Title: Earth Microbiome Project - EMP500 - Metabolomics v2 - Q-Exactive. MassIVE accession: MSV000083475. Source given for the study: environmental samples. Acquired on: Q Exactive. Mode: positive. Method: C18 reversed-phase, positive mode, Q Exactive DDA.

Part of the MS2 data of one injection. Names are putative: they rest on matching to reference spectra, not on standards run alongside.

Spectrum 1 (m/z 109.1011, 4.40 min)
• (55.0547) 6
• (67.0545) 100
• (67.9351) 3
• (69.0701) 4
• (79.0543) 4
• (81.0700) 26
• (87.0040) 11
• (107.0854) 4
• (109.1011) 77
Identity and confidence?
The ion is C8H13+.
Peak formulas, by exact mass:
  109.1011 C8H13+ precursor
  81.0700 C6H9+ (loss of C2H4)
  79.0543 C6H7+ (loss of C2H6)
  67.0545 C5H7+ (loss of C3H6)
  55.0547 C4H7+ (loss of C4H6)

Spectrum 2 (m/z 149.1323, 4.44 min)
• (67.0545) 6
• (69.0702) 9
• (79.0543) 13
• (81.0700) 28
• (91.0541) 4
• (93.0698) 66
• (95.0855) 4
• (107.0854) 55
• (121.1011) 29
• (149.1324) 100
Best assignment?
The ion is C11H17+.
Peak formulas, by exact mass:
  149.1324 C11H17+ precursor
  121.1011 C9H13+ (loss of C2H4)
  107.0854 C8H11+ (loss of C3H6)
  95.0855 C7H11+ (loss of C4H6)
  93.0698 C7H9+ (loss of C4H8)
  91.0541 C7H7+ (loss of C4H10)
  81.0700 C6H9+ (loss of C5H8)
  79.0543 C6H7+ (loss of C5H10)
  69.0702 C5H9+ (loss of C6H8)
  67.0545 C5H7+ (loss of C6H10)

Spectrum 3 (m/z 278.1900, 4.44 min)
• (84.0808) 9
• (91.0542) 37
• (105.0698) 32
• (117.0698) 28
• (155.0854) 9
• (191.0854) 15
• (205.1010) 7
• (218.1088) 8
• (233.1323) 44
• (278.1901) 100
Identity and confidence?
Level 2: Amitriptyline | C20H23N | [M+H]+ | c12ccccc1C(=CCCN(C)C)c1ccccc1CC2 Stereochemistry is not determined. Class: Dibenzocycloheptenes.
Peak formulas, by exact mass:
  278.1901 C20H24N+ precursor
  233.1323 C18H17+ (loss of C2H7N)
  218.1088 C17H14+•
  205.1010 C16H13+ from *C=C1c2ccccc2CCc2ccccc21
  191.0854 C15H11+ (loss of C5H13N)
  155.0854 C12H11+ (loss of C8H13N)
  117.0698 C9H9+ (loss of C11H15N)
  105.0698 C8H9+ (loss of C12H15N)
  91.0542 C7H7+ benzyl/tropylium
  84.0808 C5H10N+ (loss of C15H14)

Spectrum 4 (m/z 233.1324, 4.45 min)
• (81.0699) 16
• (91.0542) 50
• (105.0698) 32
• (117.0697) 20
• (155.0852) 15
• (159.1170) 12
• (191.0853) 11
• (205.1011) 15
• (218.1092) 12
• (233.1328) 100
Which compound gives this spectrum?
Precursor ion composition C18H17+; no structure assigned. May be an in-source fragment of 3.
Peak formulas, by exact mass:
  233.1328 C18H17+ precursor
  218.1092 C17H14+•
  205.1011 C16H13+ (loss of C2H4)
  191.0853 C15H11+ (loss of C3H6)
  155.0852 C12H11+ (loss of C6H6)
  117.0697 C9H9+ (loss of C9H8)
  105.0698 C8H9+ (loss of C10H8)
  91.0542 C7H7+ (loss of C11H10)
  81.0699 C6H9+ (loss of C12H8)

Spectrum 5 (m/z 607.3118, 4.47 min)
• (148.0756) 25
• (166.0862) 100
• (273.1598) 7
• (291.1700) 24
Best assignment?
The ion is C33H43N4O7+. Class: Tetrapyrroles and derivatives.
Peak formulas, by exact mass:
  291.1700 C16H23N2O3+
  273.1598 C16H21N2O2+
  166.0862 C9H12NO2+
  148.0756 C9H10NO+
